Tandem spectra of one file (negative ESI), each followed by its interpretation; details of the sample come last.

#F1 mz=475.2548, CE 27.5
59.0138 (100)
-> Tentative composition C23H39O10-. Confidence 0.69.
Assigned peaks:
- 59.0138: C2H3O2-

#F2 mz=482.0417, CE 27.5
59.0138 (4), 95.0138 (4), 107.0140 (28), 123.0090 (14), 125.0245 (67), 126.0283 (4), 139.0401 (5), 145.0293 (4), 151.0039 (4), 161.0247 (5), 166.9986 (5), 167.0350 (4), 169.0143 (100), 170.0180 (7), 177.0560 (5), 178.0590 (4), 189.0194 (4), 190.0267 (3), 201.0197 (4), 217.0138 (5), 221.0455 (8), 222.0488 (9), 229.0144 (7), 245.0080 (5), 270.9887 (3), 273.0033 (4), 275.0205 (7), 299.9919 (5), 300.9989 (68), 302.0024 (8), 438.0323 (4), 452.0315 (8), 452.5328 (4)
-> Not annotated.

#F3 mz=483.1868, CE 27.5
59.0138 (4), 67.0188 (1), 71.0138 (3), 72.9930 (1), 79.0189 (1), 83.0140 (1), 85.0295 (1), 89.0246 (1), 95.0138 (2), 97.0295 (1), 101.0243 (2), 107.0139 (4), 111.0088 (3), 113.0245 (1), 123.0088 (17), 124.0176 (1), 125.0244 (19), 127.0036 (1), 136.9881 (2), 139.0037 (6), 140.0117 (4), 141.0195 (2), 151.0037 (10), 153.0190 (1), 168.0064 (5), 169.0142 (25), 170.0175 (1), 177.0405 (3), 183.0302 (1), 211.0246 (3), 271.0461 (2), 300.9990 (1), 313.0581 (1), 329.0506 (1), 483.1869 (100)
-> C23H31O11-; most likely C23H32O11 as [M-H]-. No structure assigned. Confidence 1.00.
Ranked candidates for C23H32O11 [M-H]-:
- CC(C)(O)C1CC=C(COC2OC(COC(=O)c3cc(O)c(O)c(O)c3)C(O)C(O)C2O)CC1, p=0.10
- CC1(C)OC2(C)CCC1CC2OC1OC(COC(=O)c2cc(O)c(O)c(O)c2)C(O)C(O)C1O, p=0.06
- other, p=0.84
Assigned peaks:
- 483.1869: C23H31O11- precursor
- 271.0461: C11H11O8-
- 211.0246: C9H7O6-
- 183.0302: C8H7O5-
- 177.0405: C6H9O6-
- 169.0142: C7H5O5-
- 168.0064: C7H4O5-•
- 141.0195: C6H5O4-
- 140.0117: C6H4O4-•
- 127.0036: C5H3O4-
- 125.0244: C6H5O3-
- 111.0088: C5H3O3-
- 101.0243: C4H5O3-
- 95.0138: C5H3O2-
- 89.0246: C3H5O3-
- 85.0295: C4H5O2-
- 83.0140: C4H3O2-
- 79.0189: C5H3O-
- 71.0138: C3H3O2-
- 67.0188: C4H3O-
- 59.0138: C2H3O2-

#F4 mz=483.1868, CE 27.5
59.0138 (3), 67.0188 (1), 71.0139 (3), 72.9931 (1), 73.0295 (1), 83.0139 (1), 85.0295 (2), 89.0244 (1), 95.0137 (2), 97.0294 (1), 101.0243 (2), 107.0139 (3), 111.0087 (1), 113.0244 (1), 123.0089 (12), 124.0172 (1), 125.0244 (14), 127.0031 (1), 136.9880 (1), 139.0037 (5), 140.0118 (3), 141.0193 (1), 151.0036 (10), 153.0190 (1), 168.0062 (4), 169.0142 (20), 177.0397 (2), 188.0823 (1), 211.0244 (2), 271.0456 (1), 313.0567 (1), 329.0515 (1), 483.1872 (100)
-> C23H31O11-; most likely C23H32O11 as [M-H]-. No structure assigned. Confidence 1.00.
Ranked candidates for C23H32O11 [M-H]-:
- CC(C)(O)C1CC=C(COC2OC(COC(=O)c3cc(O)c(O)c(O)c3)C(O)C(O)C2O)CC1, p=0.10
- CC1(C)OC2(C)CCC1CC2OC1OC(COC(=O)c2cc(O)c(O)c(O)c2)C(O)C(O)C1O, p=0.06
- other, p=0.84
Assigned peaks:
- 483.1872: C23H31O11- precursor
- 313.0567: C13H13O9-
- 271.0456: C11H11O8-
- 211.0244: C9H7O6-
- 169.0142: C7H5O5-
- 168.0062: C7H4O5-•
- 141.0193: C6H5O4-
- 140.0118: C6H4O4-•
- 127.0031: C5H3O4-
- 125.0244: C6H5O3-
- 113.0244: C5H5O3-
- 111.0087: C5H3O3-
- 101.0243: C4H5O3-
- 95.0137: C5H3O2-
- 89.0244: C3H5O3-
- 85.0295: C4H5O2-
- 83.0139: C4H3O2-
- 72.9931: C2HO3-
- 71.0139: C3H3O2-
- 67.0188: C4H3O-
- 59.0138: C2H3O2-

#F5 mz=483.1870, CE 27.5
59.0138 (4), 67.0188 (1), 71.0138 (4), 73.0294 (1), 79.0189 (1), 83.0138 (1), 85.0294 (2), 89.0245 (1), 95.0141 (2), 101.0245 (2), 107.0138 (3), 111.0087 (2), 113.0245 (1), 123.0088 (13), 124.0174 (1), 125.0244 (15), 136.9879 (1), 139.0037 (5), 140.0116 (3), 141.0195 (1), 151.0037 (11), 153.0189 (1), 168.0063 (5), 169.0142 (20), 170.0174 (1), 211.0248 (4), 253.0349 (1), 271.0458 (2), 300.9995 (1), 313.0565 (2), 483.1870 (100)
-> C23H31O11-; most likely C23H32O11 as [M-H]-. No structure assigned. Confidence 1.00.
Ranked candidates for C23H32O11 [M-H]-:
- CC(C)(O)C1CC=C(COC2OC(COC(=O)c3cc(O)c(O)c(O)c3)C(O)C(O)C2O)CC1, p=0.10
- CC1(C)OC2(C)CCC1CC2OC1OC(COC(=O)c2cc(O)c(O)c(O)c2)C(O)C(O)C1O, p=0.06
- other, p=0.84
Assigned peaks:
- 483.1870: C23H31O11- precursor
- 313.0565: C13H13O9-
- 271.0458: C11H11O8-
- 211.0248: C9H7O6-
- 169.0142: C7H5O5-
- 168.0063: C7H4O5-•
- 141.0195: C6H5O4-
- 140.0116: C6H4O4-•
- 125.0244: C6H5O3-
- 113.0245: C5H5O3-
- 111.0087: C5H3O3-
- 101.0245: C4H5O3-
- 95.0141: C5H3O2-
- 89.0245: C3H5O3-
- 85.0294: C4H5O2-
- 83.0138: C4H3O2-
- 79.0189: C5H3O-
- 73.0294: C3H5O2-
- 71.0138: C3H3O2-
- 59.0138: C2H3O2-

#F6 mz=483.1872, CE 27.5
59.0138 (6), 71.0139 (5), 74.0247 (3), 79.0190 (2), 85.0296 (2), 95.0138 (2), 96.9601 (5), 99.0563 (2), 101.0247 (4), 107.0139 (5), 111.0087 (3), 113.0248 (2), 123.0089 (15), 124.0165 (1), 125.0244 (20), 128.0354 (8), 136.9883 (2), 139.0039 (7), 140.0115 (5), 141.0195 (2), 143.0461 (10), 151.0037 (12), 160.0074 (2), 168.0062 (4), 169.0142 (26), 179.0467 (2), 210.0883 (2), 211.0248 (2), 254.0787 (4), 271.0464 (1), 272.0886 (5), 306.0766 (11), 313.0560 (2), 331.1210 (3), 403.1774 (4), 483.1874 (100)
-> C23H31O11-; most likely C23H32O11 as [M-H]-. No structure assigned. Confidence 0.95.
Ranked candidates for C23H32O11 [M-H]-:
- CC(C)(O)C1CC=C(COC2OC(COC(=O)c3cc(O)c(O)c(O)c3)C(O)C(O)C2O)CC1, p=0.10
- CC1(C)OC2(C)CCC1CC2OC1OC(COC(=O)c2cc(O)c(O)c(O)c2)C(O)C(O)C1O, p=0.06
- other, p=0.84
Assigned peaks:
- 483.1874: C23H31O11- precursor
- 403.1774: C22H27O7-
- 313.0560: C13H13O9-
- 271.0464: C11H11O8-
- 211.0248: C9H7O6-
- 169.0142: C7H5O5-
- 168.0062: C7H4O5-•
- 141.0195: C6H5O4-
- 140.0115: C6H4O4-•
- 125.0244: C6H5O3-
- 113.0248: C5H5O3-
- 111.0087: C5H3O3-
- 101.0247: C4H5O3-
- 95.0138: C5H3O2-
- 85.0296: C4H5O2-
- 79.0190: C5H3O-
- 71.0139: C3H3O2-
- 59.0138: C2H3O2-

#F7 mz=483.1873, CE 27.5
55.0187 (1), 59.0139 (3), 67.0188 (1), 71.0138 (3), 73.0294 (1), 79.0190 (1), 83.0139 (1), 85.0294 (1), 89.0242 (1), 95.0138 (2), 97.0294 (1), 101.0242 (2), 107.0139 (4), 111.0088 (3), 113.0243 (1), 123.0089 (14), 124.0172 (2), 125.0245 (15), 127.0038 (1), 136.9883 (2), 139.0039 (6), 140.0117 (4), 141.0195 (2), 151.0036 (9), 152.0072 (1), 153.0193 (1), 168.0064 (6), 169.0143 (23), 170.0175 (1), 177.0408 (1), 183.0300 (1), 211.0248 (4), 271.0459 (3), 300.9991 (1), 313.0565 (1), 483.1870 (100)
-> C23H31O11-; most likely C23H32O11 as [M-H]-. No structure assigned. Confidence 1.00.
Ranked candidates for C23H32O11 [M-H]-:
- CC(C)(O)C1CC=C(COC2OC(COC(=O)c3cc(O)c(O)c(O)c3)C(O)C(O)C2O)CC1, p=0.10
- CC1(C)OC2(C)CCC1CC2OC1OC(COC(=O)c2cc(O)c(O)c(O)c2)C(O)C(O)C1O, p=0.06
- other, p=0.84
Assigned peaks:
- 483.1870: C23H31O11- precursor
- 313.0565: C13H13O9-
- 271.0459: C11H11O8-
- 211.0248: C9H7O6-
- 183.0300: C8H7O5-
- 169.0143: C7H5O5-
- 168.0064: C7H4O5-•
- 141.0195: C6H5O4-
- 140.0117: C6H4O4-•
- 127.0038: C5H3O4-
- 125.0245: C6H5O3-
- 113.0243: C5H5O3-
- 111.0088: C5H3O3-
- 101.0242: C4H5O3-
- 95.0138: C5H3O2-
- 85.0294: C4H5O2-
- 83.0139: C4H3O2-
- 73.0294: C3H5O2-
- 71.0138: C3H3O2-
- 59.0139: C2H3O2-

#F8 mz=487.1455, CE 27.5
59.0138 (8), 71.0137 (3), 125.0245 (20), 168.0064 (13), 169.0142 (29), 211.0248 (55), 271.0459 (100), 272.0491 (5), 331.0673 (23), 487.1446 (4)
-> C21H27O13-; most likely C21H28O13 as [M-H]-. No structure assigned. Confidence 0.96.
Assigned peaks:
- 487.1446: C21H27O13- precursor
- 331.0673: C13H15O10-
- 271.0459: C11H11O8-
- 211.0248: C9H7O6-
- 169.0142: C7H5O5-
- 168.0064: C7H4O5-•
- 125.0245: C6H5O3-
- 59.0138: C2H3O2-

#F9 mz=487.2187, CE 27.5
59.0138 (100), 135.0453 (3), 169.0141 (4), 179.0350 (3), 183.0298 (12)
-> Tentative composition C23H35O11-. Confidence 0.83.
Assigned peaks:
- 183.0298: C8H7O5-
- 169.0141: C7H5O5-
- 59.0138: C2H3O2-

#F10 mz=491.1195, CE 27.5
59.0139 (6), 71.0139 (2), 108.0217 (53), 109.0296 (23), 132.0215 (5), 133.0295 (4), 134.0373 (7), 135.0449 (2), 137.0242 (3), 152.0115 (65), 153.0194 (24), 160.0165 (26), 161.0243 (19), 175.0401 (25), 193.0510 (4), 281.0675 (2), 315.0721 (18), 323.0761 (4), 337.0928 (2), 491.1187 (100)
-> Ion formula C23H23O12-; adduct and structure open. Confidence 1.00.
Assigned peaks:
- 491.1187: C23H23O12- precursor
- 315.0721: C13H15O9-
- 193.0510: C10H9O4-
- 175.0401: C10H7O3-
- 161.0243: C9H5O3-
- 153.0194: C7H5O4-
- 152.0115: C7H4O4-•
- 137.0242: C7H5O3-
- 134.0373: C8H6O2-•
- 133.0295: C8H5O2-
- 109.0296: C6H5O2-
- 108.0217: C6H4O2-•
- 59.0139: C2H3O2-

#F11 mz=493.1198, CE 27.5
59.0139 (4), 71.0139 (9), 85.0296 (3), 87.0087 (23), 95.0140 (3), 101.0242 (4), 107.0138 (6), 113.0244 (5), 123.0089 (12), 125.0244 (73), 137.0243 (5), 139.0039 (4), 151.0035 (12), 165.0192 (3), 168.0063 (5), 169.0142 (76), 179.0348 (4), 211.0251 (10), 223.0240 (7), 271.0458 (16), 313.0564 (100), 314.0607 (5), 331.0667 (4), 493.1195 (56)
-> Ion formula C19H25O15-; adduct and structure open. Confidence 1.00.
Assigned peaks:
- 493.1195: C19H25O15- precursor
- 331.0667: C13H15O10-
- 313.0564: C13H13O9-
- 271.0458: C11H11O8-
- 211.0251: C9H7O6-
- 169.0142: C7H5O5-
- 137.0243: C7H5O3-
- 125.0244: C6H5O3-
- 113.0244: C5H5O3-
- 101.0242: C4H5O3-
- 87.0087: C3H3O3-
- 71.0139: C3H3O2-

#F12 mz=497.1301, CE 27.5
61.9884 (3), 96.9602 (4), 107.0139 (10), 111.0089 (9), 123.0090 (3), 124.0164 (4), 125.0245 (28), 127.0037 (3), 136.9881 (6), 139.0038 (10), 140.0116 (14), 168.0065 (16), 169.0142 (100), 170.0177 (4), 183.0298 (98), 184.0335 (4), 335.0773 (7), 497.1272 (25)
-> C22H25O13-; most likely C22H26O13 as [M-H]-. No structure assigned. Confidence 0.97.
Ranked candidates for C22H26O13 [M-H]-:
- COc1cc(COC(=O)c2cc(O)c(O)c(O)c2)cc(OC)c1OC1OC(CO)C(O)C(O)C1O, p=0.07
- COc1cc(OC2OC(COC(=O)c3cc(O)c(O)c(O)c3)C(O)C(O)C2O)cc(OC)c1OC, p=0.06
- other, p=0.87
Assigned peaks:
- 497.1272: C22H25O13- precursor
- 335.0773: C16H15O8-
- 183.0298: C8H7O5-
- 169.0142: C7H5O5-
- 168.0065: C7H4O5-•
- 140.0116: C6H4O4-•
- 125.0245: C6H5O3-
- 111.0089: C5H3O3-

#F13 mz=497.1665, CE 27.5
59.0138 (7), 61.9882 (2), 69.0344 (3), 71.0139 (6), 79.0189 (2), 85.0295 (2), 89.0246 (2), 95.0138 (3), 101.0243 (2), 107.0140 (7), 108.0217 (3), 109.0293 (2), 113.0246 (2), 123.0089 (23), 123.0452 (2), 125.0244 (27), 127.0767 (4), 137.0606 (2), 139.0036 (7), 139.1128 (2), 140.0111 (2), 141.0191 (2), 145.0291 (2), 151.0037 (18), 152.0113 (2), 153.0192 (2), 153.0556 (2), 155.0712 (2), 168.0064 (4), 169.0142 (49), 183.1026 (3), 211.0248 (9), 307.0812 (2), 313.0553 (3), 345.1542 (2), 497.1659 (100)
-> C23H29O12-; most likely C23H30O12 as [M-H]-. No structure assigned. Confidence 1.00.
Assigned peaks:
- 497.1659: C23H29O12- precursor
- 211.0248: C9H7O6-
- 183.1026: C10H15O3-
- 169.0142: C7H5O5-
- 155.0712: C8H11O3-
- 153.0556: C8H9O3-
- 153.0192: C7H5O4-
- 145.0291: C9H5O2-
- 141.0191: C6H5O4-
- 139.1128: C9H15O-
- 127.0767: C7H11O2-
- 125.0244: C6H5O3-
- 123.0452: C7H7O2-
- 113.0246: C5H5O3-
- 109.0293: C6H5O2-
- 101.0243: C4H5O3-
- 95.0138: C5H3O2-
- 89.0246: C3H5O3-
- 85.0295: C4H5O2-
- 71.0139: C3H3O2-
- 69.0344: C4H5O-
- 59.0138: C2H3O2-

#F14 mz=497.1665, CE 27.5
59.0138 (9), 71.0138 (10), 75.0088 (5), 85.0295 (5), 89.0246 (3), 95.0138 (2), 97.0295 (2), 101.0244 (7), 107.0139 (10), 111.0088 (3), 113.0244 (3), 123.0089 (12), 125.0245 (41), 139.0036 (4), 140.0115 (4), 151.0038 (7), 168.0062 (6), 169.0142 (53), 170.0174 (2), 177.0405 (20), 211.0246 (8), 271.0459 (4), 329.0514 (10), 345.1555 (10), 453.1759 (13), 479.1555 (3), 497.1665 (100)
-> C23H29O12-; most likely C23H30O12 as [M-H]-. No structure assigned. Confidence 0.98.
Assigned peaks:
- 497.1665: C23H29O12- precursor
- 479.1555: C23H27O11-
- 453.1759: C22H29O10-
- 345.1555: C16H25O8-
- 329.0514: C13H13O10-
- 271.0459: C11H11O8-
- 211.0246: C9H7O6-
- 177.0405: C6H9O6-
- 169.0142: C7H5O5-
- 168.0062: C7H4O5-•
- 125.0245: C6H5O3-
- 113.0244: C5H5O3-
- 111.0088: C5H3O3-
- 101.0244: C4H5O3-
- 95.0138: C5H3O2-
- 89.0246: C3H5O3-
- 85.0295: C4H5O2-
- 75.0088: C2H3O3-
- 71.0138: C3H3O2-
- 59.0138: C2H3O2-

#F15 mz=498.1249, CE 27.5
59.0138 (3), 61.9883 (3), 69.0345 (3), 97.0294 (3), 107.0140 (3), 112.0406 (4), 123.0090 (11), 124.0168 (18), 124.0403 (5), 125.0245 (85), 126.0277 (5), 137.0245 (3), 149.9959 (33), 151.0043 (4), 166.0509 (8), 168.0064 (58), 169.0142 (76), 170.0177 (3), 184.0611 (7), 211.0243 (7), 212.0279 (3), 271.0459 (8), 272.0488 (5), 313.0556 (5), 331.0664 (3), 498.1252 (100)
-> C21H24NO13-; most likely C21H25NO13 as [M-H]-. No structure assigned. Confidence 0.96.
Assigned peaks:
- 498.1252: C21H24NO13- precursor
- 271.0459: C11H11O8-
- 211.0243: C9H7O6-
- 184.0611: C8H10NO4-
- 169.0142: C7H5O5-
- 168.0064: C7H4O5-•
- 166.0509: C8H8NO3-
- 125.0245: C6H5O3-
- 124.0403: C6H6NO2-
- 124.0168: C6H4O3-•
- 112.0406: C5H6NO2-

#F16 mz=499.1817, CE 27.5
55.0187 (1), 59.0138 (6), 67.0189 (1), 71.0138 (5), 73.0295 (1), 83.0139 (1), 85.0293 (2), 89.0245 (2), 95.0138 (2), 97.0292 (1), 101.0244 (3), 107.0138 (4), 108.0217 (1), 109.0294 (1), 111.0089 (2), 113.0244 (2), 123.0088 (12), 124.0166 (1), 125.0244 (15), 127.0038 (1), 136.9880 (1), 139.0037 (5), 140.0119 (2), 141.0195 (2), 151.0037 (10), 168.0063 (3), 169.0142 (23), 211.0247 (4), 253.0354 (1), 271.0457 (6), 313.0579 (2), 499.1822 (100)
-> Ion formula C23H31O12-; adduct and structure open. Confidence 1.00.
Assigned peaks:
- 499.1822: C23H31O12- precursor
- 313.0579: C13H13O9-
- 271.0457: C11H11O8-
- 211.0247: C9H7O6-
- 169.0142: C7H5O5-
- 168.0063: C7H4O5-•
- 141.0195: C6H5O4-
- 140.0119: C6H4O4-•
- 125.0244: C6H5O3-
- 113.0244: C5H5O3-
- 111.0089: C5H3O3-
- 101.0244: C4H5O3-
- 95.0138: C5H3O2-
- 89.0245: C3H5O3-
- 85.0293: C4H5O2-
- 83.0139: C4H3O2-
- 73.0295: C3H5O2-
- 71.0138: C3H3O2-
- 67.0189: C4H3O-
- 59.0138: C2H3O2-

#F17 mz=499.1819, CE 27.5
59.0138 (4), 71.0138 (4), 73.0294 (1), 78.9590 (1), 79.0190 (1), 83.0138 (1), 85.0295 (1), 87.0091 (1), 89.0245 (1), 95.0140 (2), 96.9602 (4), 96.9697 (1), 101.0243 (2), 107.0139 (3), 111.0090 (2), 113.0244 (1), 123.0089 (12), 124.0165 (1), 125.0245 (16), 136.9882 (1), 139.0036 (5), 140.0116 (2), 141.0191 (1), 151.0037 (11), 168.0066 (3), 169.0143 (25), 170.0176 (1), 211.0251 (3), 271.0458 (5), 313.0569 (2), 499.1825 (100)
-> C23H31O12-; most likely C23H32O12 as [M-H]-. No structure assigned. Confidence 0.99.
Assigned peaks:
- 499.1825: C23H31O12- precursor
- 313.0569: C13H13O9-
- 271.0458: C11H11O8-
- 211.0251: C9H7O6-
- 169.0143: C7H5O5-
- 168.0066: C7H4O5-•
- 141.0191: C6H5O4-
- 125.0245: C6H5O3-
- 113.0244: C5H5O3-
- 111.0090: C5H3O3-
- 101.0243: C4H5O3-
- 95.0140: C5H3O2-
- 89.0245: C3H5O3-
- 85.0295: C4H5O2-
- 83.0138: C4H3O2-
- 73.0294: C3H5O2-
- 71.0138: C3H3O2-
- 59.0138: C2H3O2-

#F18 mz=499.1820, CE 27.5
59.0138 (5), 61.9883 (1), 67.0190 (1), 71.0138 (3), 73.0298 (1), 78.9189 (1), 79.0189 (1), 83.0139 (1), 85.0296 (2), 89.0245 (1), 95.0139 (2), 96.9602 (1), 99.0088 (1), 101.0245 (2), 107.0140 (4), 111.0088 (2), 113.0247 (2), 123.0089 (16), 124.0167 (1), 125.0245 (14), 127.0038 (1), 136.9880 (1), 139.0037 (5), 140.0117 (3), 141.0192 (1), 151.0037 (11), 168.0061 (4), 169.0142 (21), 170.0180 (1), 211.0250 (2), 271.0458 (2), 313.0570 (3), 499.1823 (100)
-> C23H31O12-; most likely C23H32O12 as [M-H]-. No structure assigned. Confidence 0.99.
Assigned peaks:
- 499.1823: C23H31O12- precursor
- 313.0570: C13H13O9-
- 271.0458: C11H11O8-
- 211.0250: C9H7O6-
- 169.0142: C7H5O5-
- 168.0061: C7H4O5-•
- 141.0192: C6H5O4-
- 140.0117: C6H4O4-•
- 125.0245: C6H5O3-
- 113.0247: C5H5O3-
- 111.0088: C5H3O3-
- 101.0245: C4H5O3-
- 95.0139: C5H3O2-
- 89.0245: C3H5O3-
- 85.0296: C4H5O2-
- 83.0139: C4H3O2-
- 79.0189: C5H3O-
- 71.0138: C3H3O2-
- 67.0190: C4H3O-
- 59.0138: C2H3O2-

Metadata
Study organism: Toxicodendron succedaneum
MS platform: Q Exactive
Data set: Reference metabolome of Toxicodendron succedaneum, several tissues, redundant spectra removed
